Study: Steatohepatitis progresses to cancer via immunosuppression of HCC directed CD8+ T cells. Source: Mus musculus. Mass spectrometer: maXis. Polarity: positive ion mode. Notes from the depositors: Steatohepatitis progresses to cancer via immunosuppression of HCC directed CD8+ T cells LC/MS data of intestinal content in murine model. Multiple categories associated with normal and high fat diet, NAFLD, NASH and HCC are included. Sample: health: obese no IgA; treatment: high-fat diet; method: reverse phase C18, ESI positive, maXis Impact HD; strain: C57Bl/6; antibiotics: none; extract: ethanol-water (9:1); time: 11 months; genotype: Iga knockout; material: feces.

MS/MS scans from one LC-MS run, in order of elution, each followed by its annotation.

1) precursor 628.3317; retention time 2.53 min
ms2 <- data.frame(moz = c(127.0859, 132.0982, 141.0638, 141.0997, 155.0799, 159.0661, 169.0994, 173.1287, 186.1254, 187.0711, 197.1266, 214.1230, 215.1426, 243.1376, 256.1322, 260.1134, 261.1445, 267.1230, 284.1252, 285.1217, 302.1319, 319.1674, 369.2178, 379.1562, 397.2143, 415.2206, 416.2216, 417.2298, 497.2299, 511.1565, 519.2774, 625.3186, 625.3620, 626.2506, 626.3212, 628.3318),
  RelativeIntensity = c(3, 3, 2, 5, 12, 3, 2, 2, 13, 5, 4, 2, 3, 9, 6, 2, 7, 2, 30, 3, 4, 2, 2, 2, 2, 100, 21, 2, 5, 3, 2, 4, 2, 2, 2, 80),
  annotation = c(NA, NA, NA, NA, "C5H9N5O+•", NA, NA, NA, NA, "C7H11N2O4+", NA, NA, NA, "C16H19O2+", NA, NA, NA, NA, NA, NA, NA, NA, NA, NA, NA, NA, NA, NA, NA, NA, NA, NA, NA, NA, NA, "C27H46N7O10+ precursor"))
C27H46N7O10+; most likely C27H45N7O10 as [M+H]+. No structure assigned. Estimated probability 0.97.
Chance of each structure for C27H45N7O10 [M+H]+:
  CCC(C)C(NC(=O)C(CCC(=O)O)NC(=O)CNC(=O)C1CCCN1C(=O)C(NC(=O)C(N)CC(N)=O)C(C)C)C(=O)O (in silico): 0.08
  CC(C)CC(NC(=O)C(CCC(=O)O)NC(=O)CNC(=O)C1CCCN1C(=O)C(NC(=O)C(N)CC(N)=O)C(C)C)C(=O)O (in silico): 0.03
  something else: 0.89

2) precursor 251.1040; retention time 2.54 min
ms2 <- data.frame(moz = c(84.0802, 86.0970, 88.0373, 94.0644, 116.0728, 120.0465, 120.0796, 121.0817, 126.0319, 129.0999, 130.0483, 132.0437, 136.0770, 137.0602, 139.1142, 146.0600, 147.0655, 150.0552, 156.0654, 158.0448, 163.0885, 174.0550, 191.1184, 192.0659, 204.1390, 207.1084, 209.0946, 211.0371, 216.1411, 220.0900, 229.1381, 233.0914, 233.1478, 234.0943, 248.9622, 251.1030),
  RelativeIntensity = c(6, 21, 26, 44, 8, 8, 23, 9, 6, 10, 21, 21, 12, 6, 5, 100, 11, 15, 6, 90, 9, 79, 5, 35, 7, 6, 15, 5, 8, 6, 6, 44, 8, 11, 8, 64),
  annotation = c(NA, NA, NA, "C6H8N+", NA, NA, NA, NA, NA, NA, NA, "C8H6NO+", NA, NA, NA, "C9H8NO+", NA, "C8H8NO2+", NA, "C6H8NO4+ (C6H7N lost)", NA, "C10H8NO2+ (C2H7NO2 lost)", NA, "C10H10NO3+ (C2H5NO lost)", NA, NA, NA, NA, NA, NA, NA, "C12H13N2O3+ (H2O lost)", NA, NA, NA, "C12H15N2O4+ precursor"))
C12H14N2O4, [M+H]+: CC(=O)NC(CC(=O)c1ccccc1N)C(=O)O or an isomer (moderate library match).

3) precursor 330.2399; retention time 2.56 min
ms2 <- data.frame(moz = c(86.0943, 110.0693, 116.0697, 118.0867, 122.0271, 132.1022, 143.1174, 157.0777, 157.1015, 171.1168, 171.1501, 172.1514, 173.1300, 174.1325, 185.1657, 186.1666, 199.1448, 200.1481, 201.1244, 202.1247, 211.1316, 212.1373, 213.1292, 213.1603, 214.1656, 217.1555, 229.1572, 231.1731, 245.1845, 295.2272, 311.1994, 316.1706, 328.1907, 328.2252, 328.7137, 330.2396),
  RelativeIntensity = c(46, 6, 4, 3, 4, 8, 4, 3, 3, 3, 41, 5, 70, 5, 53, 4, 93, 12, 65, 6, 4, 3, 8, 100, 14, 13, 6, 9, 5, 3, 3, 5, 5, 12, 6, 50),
  annotation = c(NA, NA, "C5H10NO2+", NA, NA, "C6H14NO2+", "C7H15N2O+", NA, NA, NA, "C9H19N2O+", NA, NA, NA, "C10H21N2O+", NA, "C10H19N2O2+", NA, "C9H17N2O3+", NA, NA, NA, NA, "C11H21N2O2+", NA, "C10H21N2O3+", NA, NA, "C12H25N2O3+ (C4H7NO lost)", NA, NA, NA, NA, NA, NA, "C16H32N3O4+ precursor"))
C16H32N3O4+; most likely C16H31N3O4 as [M+H]+. No structure assigned. Estimated probability 0.98.

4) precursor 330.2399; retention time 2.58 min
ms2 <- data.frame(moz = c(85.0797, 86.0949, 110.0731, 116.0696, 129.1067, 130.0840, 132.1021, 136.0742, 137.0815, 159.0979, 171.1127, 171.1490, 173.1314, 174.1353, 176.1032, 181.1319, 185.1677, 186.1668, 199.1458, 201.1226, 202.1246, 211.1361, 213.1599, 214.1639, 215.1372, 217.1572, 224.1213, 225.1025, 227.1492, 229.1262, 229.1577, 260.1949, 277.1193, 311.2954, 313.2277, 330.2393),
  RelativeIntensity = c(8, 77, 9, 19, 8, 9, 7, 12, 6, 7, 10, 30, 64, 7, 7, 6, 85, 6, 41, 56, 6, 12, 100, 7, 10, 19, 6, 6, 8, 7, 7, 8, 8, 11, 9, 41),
  annotation = c(NA, NA, NA, "C5H10NO2+", NA, NA, "C6H14NO2+", NA, "C5H13O4+", NA, "C8H15N2O2+", "C9H19N2O+", "C13H17+", NA, "C6H14N3O3+", NA, NA, NA, NA, "C9H17N2O3+", NA, "C15H17N+•", "C11H21N2O2+", NA, NA, "C13H19N3+•", NA, NA, NA, NA, NA, NA, NA, NA, NA, "C16H32N3O4+ precursor"))
C16H32N3O4+; most likely C16H31N3O4 as [M+H]+. No structure assigned. Estimated probability 0.93.

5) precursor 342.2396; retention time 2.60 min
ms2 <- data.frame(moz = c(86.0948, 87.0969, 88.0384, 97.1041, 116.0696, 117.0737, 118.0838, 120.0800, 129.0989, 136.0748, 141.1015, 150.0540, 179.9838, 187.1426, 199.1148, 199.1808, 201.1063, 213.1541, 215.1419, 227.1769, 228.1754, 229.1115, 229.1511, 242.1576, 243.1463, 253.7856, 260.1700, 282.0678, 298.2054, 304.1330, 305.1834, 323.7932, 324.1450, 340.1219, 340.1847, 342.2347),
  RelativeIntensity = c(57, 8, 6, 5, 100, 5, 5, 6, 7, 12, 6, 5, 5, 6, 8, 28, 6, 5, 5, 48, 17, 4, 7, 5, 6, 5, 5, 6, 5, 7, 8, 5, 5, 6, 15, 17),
  annotation = c(NA, NA, "C3H6NO2+", NA, "C5H10NO2+", NA, NA, "C8H10N+", NA, "C8H10NO+", "C7H13N2O+", "C8H8NO2+", NA, NA, NA, "C11H23N2O+", NA, NA, "C15H19O+", "C12H23N2O2+", "C16H22N+", NA, NA, NA, NA, NA, NA, NA, NA, NA, NA, NA, NA, NA, NA, "C17H32N3O4+ precursor"))
C17H32N3O4+; most likely C17H31N3O4 as [M+H]+. No structure assigned. Estimated probability 0.90.
Chance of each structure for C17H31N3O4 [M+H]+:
  Ile-Leu-Pro, CCC(C)C(N)C(=O)NC(CC(C)C)C(=O)N1CCCC1C(=O)O: 0.21
  Ile-Ile-Pro, CCC(C)C(N)C(=O)NC(C(=O)N1CCCC1C(=O)O)C(C)CC: 0.16
  Leu-Ile-Pro, CCC(C)C(NC(=O)C(N)CC(C)C)C(=O)N1CCCC1C(=O)O: 0.15
  Leu-Leu-Pro, CC(C)CC(N)C(=O)NC(CC(C)C)C(=O)N1CCCC1C(=O)O: 0.10
  something else: 0.38

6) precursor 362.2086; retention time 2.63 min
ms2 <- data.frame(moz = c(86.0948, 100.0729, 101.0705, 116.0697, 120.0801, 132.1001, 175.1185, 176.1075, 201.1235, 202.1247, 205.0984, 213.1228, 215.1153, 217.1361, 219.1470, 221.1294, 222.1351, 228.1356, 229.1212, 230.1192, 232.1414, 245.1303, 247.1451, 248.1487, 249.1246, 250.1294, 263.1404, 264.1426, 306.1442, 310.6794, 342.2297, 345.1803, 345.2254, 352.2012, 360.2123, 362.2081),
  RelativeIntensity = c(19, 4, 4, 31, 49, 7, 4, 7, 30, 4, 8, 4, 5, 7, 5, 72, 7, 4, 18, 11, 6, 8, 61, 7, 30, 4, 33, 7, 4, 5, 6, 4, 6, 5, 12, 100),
  annotation = c(NA, NA, "C4H9N2O+", "C5H10NO2+", "C8H10N+", NA, NA, "C11H14NO+", "C9H17N2O3+", NA, "C11H13N2O2+", "C10H17N2O3+", NA, NA, NA, "C12H17N2O2+", NA, NA, NA, "C14H16NO2+", NA, NA, "C14H19N2O2+", NA, "C13H17N2O3+", NA, "C14H19N2O3+ (C5H9NO lost)", NA, "C15H20N3O4+ (C4H8 lost)", NA, NA, "C19H25N2O4+ (NH3 lost)", NA, NA, NA, "C19H28N3O4+ precursor"))
C19H28N3O4+; most likely C19H27N3O4 as [M+H]+. No structure assigned. Class: Carboxylic acids and derivatives. Estimated probability 0.93.

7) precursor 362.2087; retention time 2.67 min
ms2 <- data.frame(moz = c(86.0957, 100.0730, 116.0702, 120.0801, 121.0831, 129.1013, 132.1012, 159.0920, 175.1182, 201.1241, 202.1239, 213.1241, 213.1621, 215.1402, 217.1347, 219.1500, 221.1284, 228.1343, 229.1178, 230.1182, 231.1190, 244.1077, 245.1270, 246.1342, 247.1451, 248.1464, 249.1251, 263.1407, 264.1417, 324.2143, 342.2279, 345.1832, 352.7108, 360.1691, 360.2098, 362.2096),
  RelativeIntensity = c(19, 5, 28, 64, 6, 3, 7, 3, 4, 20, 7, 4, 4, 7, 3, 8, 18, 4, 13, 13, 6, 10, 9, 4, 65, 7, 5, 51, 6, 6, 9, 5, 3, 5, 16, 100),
  annotation = c("C5H12N+", NA, "C5H10NO2+", "C8H10N+", NA, "C6H13N2O+", "C6H14NO2+", "C10H11N2+", NA, "C9H17N2O3+", "C13H16NO+", "C10H17N2O3+", NA, "C10H19N2O3+", "C13H17N2O+", "C13H19N2O+", "C12H17N2O2+", "C10H18N3O3+", "C10H17N2O4+", "C14H16NO2+", NA, "C13H14N3O2+", "C14H17N2O2+", NA, "C14H19N2O2+", NA, "C13H17N2O3+", "C14H19N2O3+ (C5H9NO lost)", NA, NA, NA, "C19H25N2O4+ (NH3 lost)", NA, NA, NA, "C19H28N3O4+ precursor"))
C19H28N3O4+; most likely C19H27N3O4 as [M+H]+. No structure assigned. Class: Carboxylic acids and derivatives. Estimated probability 0.97.

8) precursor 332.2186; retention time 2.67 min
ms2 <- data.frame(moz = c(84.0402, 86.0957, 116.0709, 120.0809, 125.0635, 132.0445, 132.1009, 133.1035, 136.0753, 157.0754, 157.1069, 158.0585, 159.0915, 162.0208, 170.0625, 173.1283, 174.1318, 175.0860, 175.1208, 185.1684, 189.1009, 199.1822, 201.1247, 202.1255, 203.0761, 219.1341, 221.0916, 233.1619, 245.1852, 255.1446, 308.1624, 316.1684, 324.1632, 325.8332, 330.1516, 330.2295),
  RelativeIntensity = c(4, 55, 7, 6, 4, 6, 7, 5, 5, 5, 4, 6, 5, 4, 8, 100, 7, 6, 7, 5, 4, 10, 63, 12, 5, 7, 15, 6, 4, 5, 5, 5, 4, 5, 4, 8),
  annotation = c(NA, "C5H12N+", "C5H10NO2+", "C8H10N+", NA, "C8H6NO+", "C6H14NO2+", NA, "C8H10NO+", "C10H9N2+", NA, NA, "C10H11N2+", NA, NA, "C8H17N2O2+", NA, "C10H11N2O+", NA, NA, NA, NA, "C9H17N2O3+", NA, NA, "C9H19N2O4+", NA, NA, "C12H25N2O3+ (C3H5NO2 lost)", NA, NA, NA, NA, NA, NA, NA))
C15H30N3O5+; most likely C15H29N3O5 as [M+H]+. No structure assigned. Class: Carboxylic acids and derivatives. Estimated probability 0.94.
Chance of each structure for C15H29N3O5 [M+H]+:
  Ser-Leu-Leu, CC(C)CC(NC(=O)C(CC(C)C)NC(=O)C(N)CO)C(=O)O: 0.23
  Ser-Leu-Ile, CCC(C)C(NC(=O)C(CC(C)C)NC(=O)C(N)CO)C(=O)O: 0.09
  Ser-Ile-Leu, CCC(C)C(NC(=O)C(N)CO)C(=O)NC(CC(C)C)C(=O)O: 0.07
  Ser-Ile-Ile, CCC(C)C(NC(=O)C(NC(=O)C(N)CO)C(C)CC)C(=O)O: 0.05
  something else: 0.56

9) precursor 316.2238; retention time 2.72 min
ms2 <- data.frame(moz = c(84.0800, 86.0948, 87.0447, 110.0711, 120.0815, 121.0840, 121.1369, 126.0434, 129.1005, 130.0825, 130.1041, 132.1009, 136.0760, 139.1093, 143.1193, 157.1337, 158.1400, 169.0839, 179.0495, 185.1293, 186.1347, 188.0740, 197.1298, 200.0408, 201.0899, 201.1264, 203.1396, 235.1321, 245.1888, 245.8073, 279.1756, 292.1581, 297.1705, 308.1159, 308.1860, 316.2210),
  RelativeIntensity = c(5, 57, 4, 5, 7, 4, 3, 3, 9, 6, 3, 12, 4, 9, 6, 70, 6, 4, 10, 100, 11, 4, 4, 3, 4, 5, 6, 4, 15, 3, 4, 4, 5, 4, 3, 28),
  annotation = c("C5H10N+", NA, NA, "C5H8N3+", "C8H10N+", NA, NA, NA, NA, NA, NA, "C6H14NO2+", NA, NA, NA, "C8H17N2O+", NA, NA, NA, "C9H17N2O2+", NA, NA, "C10H17N2O2+", NA, NA, NA, "C9H19N2O3+", NA, "C15H23N3+•", NA, NA, NA, NA, NA, NA, "C15H30N3O4+ precursor"))
C15H30N3O4+; most likely C15H29N3O4 as [M+H]+. No structure assigned. Estimated probability 0.96.

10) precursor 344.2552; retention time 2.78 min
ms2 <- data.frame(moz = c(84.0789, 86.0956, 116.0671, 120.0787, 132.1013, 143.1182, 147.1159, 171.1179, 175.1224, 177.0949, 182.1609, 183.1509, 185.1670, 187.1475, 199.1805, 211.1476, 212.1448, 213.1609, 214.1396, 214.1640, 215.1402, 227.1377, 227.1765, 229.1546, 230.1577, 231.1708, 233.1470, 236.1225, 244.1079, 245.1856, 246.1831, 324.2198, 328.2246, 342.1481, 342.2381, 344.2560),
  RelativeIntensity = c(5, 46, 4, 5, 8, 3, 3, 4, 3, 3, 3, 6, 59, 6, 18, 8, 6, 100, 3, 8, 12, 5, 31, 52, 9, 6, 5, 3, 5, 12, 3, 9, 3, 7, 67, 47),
  annotation = c(NA, "C5H12N+", NA, NA, "C6H14NO2+", NA, NA, NA, NA, NA, NA, NA, NA, "C14H19+", "C11H23N2O+", "C16H19+", "C15H18N+", "C11H21N2O2+", NA, NA, "C10H19N2O3+", "C11H19N2O3+", "C12H23N2O2+", "C11H21N2O3+", NA, "C11H23N2O3+", NA, NA, NA, "C12H25N2O3+ (C5H9NO lost)", NA, NA, NA, NA, NA, "C17H34N3O4+ precursor"))
C17H34N3O4+; most likely C17H33N3O4 as [M+H]+. No structure assigned. Estimated probability 0.98.

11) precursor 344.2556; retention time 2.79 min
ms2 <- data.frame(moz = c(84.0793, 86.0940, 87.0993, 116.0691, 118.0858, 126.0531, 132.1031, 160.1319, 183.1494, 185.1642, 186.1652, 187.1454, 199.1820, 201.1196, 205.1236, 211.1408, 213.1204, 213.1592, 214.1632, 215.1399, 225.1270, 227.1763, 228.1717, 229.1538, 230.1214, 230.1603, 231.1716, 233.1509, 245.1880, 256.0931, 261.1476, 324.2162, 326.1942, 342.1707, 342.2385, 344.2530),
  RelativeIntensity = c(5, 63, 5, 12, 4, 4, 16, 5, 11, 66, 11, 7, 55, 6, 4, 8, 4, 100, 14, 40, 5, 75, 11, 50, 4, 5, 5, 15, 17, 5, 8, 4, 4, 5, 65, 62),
  annotation = c(NA, NA, NA, NA, "C5H12NO2+", NA, NA, NA, "C10H19N2O+", "C10H21N2O+", NA, "C9H19N2O2+", NA, NA, NA, NA, NA, "C11H21N2O2+", NA, "C10H19N2O3+", NA, "C12H23N2O2+", "C11H22N3O2+", "C11H21N2O3+", NA, NA, "C11H23N2O3+", "C10H21N2O4+", "C15H23N3+•", NA, NA, NA, NA, NA, NA, "C17H34N3O4+ precursor"))
C17H34N3O4+; most likely C17H33N3O4 as [M+H]+. No structure assigned. Estimated probability 0.98.

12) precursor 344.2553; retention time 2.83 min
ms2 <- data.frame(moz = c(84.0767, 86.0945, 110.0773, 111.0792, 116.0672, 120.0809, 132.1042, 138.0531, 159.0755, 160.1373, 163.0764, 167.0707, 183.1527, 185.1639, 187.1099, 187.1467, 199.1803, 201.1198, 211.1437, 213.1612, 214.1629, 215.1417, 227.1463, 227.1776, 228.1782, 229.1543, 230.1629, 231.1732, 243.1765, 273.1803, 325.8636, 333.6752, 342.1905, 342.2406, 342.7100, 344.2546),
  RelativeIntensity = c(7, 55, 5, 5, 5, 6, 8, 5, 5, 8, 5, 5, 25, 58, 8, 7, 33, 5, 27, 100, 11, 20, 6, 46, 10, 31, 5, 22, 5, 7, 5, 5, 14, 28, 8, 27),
  annotation = c(NA, NA, NA, NA, NA, "C8H10N+", NA, NA, "C6H11N2O3+", NA, "C10H11O2+", "C9H11O3+", NA, "C10H21N2O+", NA, NA, "C11H23N2O+", NA, "C11H19N2O2+", "C11H21N2O2+", NA, "C15H19O+", NA, NA, NA, "C11H21N2O3+", NA, NA, NA, "C13H25N2O4+ (C4H9N lost)", NA, NA, NA, NA, NA, "C17H34N3O4+ precursor"))
C17H34N3O4+; most likely C17H33N3O4 as [M+H]+. No structure assigned. Estimated probability 0.97.

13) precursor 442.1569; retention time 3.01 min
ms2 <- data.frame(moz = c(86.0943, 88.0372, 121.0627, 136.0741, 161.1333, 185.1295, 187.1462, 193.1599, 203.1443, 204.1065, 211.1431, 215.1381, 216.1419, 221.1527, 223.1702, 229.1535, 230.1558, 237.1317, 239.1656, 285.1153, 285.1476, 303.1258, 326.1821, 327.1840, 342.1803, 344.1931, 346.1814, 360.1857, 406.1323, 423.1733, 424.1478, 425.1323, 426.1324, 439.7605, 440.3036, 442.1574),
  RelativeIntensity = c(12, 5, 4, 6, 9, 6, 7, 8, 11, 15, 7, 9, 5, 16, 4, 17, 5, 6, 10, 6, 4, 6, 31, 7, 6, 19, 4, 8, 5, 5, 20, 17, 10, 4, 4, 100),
  annotation = c(NA, NA, "C6H7N3+•", NA, "C12H17+", "C9H17N2O2+", NA, "C13H21O+", "C14H19O+", "C9H18NO2S+", "C11H19N2O2+", "C10H19N2O3+", "C11H22NOS+", "C14H21O2+", "C14H23O2+", "C11H21N2O3+", NA, "C14H21OS+", "C14H23O3+", NA, "C18H21O3+", "C18H20KN2+", "C20H26N2S+•", NA, "C19H24N3O3+ (C2H5KS lost)", "C20H28N2OS+•", NA, "C21H27KN3+ (H2O3S lost)", "C21H25KN3OS+ (2 H2O lost)", NA, "C21H27KN3O2S+ (H2O lost)", "C21H26KN2O3S+ (NH3 lost)", NA, NA, NA, "C21H29KN3O3S+ precursor"))
Ion C21H29KN3O3S+; neutral C21H29N3O3S, RDBE 9; structure open.

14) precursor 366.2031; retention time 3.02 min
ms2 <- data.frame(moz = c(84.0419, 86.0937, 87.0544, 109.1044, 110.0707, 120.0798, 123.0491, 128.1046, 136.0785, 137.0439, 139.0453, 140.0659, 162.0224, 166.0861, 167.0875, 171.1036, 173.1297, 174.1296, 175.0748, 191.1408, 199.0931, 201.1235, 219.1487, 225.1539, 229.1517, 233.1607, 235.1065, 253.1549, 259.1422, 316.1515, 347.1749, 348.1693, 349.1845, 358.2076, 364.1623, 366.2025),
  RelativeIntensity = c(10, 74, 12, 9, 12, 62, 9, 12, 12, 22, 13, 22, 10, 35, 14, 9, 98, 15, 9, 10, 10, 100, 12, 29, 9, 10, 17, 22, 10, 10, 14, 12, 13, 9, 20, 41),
  annotation = c(NA, NA, "C3H7N2O+", NA, "C5H8N3+", "C8H10N+", NA, NA, NA, "C4H9O5+", NA, NA, NA, "C9H12NO2+", NA, NA, "C8H17N2O2+", NA, "C11H11O2+", NA, NA, "C9H17N2O3+", "C13H19N2O+", NA, NA, NA, "C12H15N2O3+", "C13H21N2O3+", NA, NA, NA, "C18H24N2O5+•", NA, NA, NA, "C18H28N3O5+ precursor"))
The ion is C18H28N3O5+. Estimated probability 0.90.
Chance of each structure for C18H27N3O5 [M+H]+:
  Leu-Ser-Phe, CC(C)CC(N)C(=O)NC(CO)C(=O)NC(Cc1ccccc1)C(=O)O: 0.14
  Ser-Leu-Phe, CC(C)CC(NC(=O)C(N)CO)C(=O)NC(Cc1ccccc1)C(=O)O: 0.14
  Ser-Ile-Phe, CCC(C)C(NC(=O)C(N)CO)C(=O)NC(Cc1ccccc1)C(=O)O: 0.11
  CC(C)CC(NC(=O)C(O)CN)C(=O)NC(Cc1ccccc1)C(=O)O: 0.06
  Ile-Ser-Phe, CCC(C)C(N)C(=O)NC(CO)C(=O)NC(Cc1ccccc1)C(=O)O: 0.03
  something else: 0.52

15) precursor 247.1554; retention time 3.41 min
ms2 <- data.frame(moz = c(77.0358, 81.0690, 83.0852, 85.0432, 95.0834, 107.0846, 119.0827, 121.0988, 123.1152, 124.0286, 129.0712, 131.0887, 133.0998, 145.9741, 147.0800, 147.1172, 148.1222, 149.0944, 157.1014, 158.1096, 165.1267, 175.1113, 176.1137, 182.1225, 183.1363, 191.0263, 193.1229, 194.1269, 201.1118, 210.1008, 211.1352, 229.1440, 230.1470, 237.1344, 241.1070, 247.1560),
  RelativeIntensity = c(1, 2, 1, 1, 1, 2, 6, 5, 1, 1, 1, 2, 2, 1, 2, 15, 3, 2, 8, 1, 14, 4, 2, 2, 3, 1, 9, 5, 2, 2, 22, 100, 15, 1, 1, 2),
  annotation = c(NA, NA, NA, NA, NA, NA, NA, NA, NA, NA, NA, NA, NA, NA, NA, "C11H15+", NA, NA, "C12H13+ (H10O5 lost)", NA, "C11H17O+ (CH6O4 lost)", "C12H15O+ (H8O4 lost)", NA, NA, NA, NA, "C12H17O2+ (3 H2O lost)", NA, NA, NA, NA, "C12H21O4+ (H2O lost)", NA, NA, NA, "C12H23O5+ precursor"))
C12H23O5+; most likely C12H22O5 as [M+H]+. No structure assigned. Estimated probability 0.97.
Chance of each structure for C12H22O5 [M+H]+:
  3-hydroxydodecanedioic acid, O=C(O)CCCCCCCCC(O)CC(=O)O: 0.30
  6-hydroxydodecanedioic acid, O=C(O)CCCCCC(O)CCCCC(=O)O: 0.05
  5-hydroxydodecanedioic acid, O=C(O)CCCCCCC(O)CCCC(=O)O: 0.05
  4-hydroxydodecanedioic acid, O=C(O)CCCCCCCC(O)CCC(=O)O (in silico): 0.05
  something else: 0.55

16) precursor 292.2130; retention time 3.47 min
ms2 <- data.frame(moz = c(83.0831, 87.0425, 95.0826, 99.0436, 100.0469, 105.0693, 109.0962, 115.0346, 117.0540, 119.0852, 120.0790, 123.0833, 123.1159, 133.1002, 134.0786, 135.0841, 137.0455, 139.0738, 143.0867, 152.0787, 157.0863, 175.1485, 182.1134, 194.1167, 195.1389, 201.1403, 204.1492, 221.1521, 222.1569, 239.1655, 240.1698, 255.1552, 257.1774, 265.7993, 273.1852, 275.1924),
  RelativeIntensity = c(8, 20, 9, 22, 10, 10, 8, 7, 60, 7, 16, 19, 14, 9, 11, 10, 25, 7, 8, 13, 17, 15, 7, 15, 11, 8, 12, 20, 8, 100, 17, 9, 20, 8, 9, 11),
  annotation = c(NA, NA, NA, "C5H7O2+", NA, "C8H9+", NA, NA, "C5H9O3+", "C9H11+", NA, NA, "C9H15+", "C10H13+", NA, NA, "C4H9O5+", NA, "C11H11+", NA, "C8H13O3+", "C13H19+", NA, "C11H16NO2+ (C3H14O3 lost)", "C12H19O2+ (C2H11NO3 lost)", NA, NA, "C14H21O2+ (H9NO3 lost)", NA, "C14H23O3+ (2 H2O + NH3 lost)", NA, NA, NA, NA, NA, NA))
The ion is C14H30NO5+. Estimated probability 0.91.

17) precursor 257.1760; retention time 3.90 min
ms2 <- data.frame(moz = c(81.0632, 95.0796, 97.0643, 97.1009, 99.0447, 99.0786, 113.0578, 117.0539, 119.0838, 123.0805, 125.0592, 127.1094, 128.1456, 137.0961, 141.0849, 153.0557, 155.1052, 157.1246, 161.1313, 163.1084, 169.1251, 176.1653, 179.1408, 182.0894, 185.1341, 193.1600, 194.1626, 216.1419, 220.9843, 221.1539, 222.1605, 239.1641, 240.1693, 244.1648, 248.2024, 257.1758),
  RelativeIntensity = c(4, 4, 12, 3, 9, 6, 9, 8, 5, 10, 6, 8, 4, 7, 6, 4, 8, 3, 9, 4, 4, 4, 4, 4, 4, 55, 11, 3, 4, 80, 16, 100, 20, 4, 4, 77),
  annotation = c(NA, NA, "C6H9O+", NA, "C5H7O2+", NA, NA, "C5H9O3+", NA, "C8H11O+", "C7H9O2+", NA, NA, "C9H13O+", NA, NA, NA, NA, NA, NA, NA, NA, NA, NA, NA, "C13H21O+ (CH2O2 + H2O lost)", NA, NA, NA, "C14H21O2+ (2 H2O lost)", "C14H22O2+•", "C14H23O3+ (H2O lost)", NA, NA, NA, "C14H25O4+ precursor"))
C14H25O4+; most likely C14H24O4 as [M+H]+. No structure assigned. Estimated probability 0.85.

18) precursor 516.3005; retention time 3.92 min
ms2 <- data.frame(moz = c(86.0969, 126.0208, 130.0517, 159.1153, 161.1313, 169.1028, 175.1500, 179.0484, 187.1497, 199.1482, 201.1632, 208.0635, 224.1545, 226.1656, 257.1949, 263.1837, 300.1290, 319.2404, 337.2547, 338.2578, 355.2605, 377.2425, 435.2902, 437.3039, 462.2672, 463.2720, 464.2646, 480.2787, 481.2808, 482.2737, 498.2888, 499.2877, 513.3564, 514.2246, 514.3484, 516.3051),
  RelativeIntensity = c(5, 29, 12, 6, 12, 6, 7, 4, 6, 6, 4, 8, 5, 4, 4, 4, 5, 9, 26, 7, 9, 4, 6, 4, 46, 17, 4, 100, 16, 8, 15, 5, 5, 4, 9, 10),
  annotation = c(NA, "C2H8NO3S+", NA, NA, NA, NA, NA, NA, NA, NA, NA, NA, NA, NA, NA, NA, NA, "C24H31+", NA, NA, NA, NA, NA, NA, "C26H40NO4S+ (3 H2O lost)", NA, "C22H42NO7S+ (C4H4 lost)", "C26H42NO5S+ (2 H2O lost)", NA, NA, "C26H44NO6S+ (H2O lost)", NA, NA, NA, NA, "C26H46NO7S+ precursor"))
[M+H]+ of C26H45NO7S. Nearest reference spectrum taurohyocholic acid, CC(CCC(=O)NCCS(=O)(=O)O)C1CCC2C3C(O)C(O)C4CC(O)CCC4(C)C3CCC12C; the fit is partial, so an isomer is as likely. (Lipids and lipid-like molecules > Steroids and steroid derivatives)
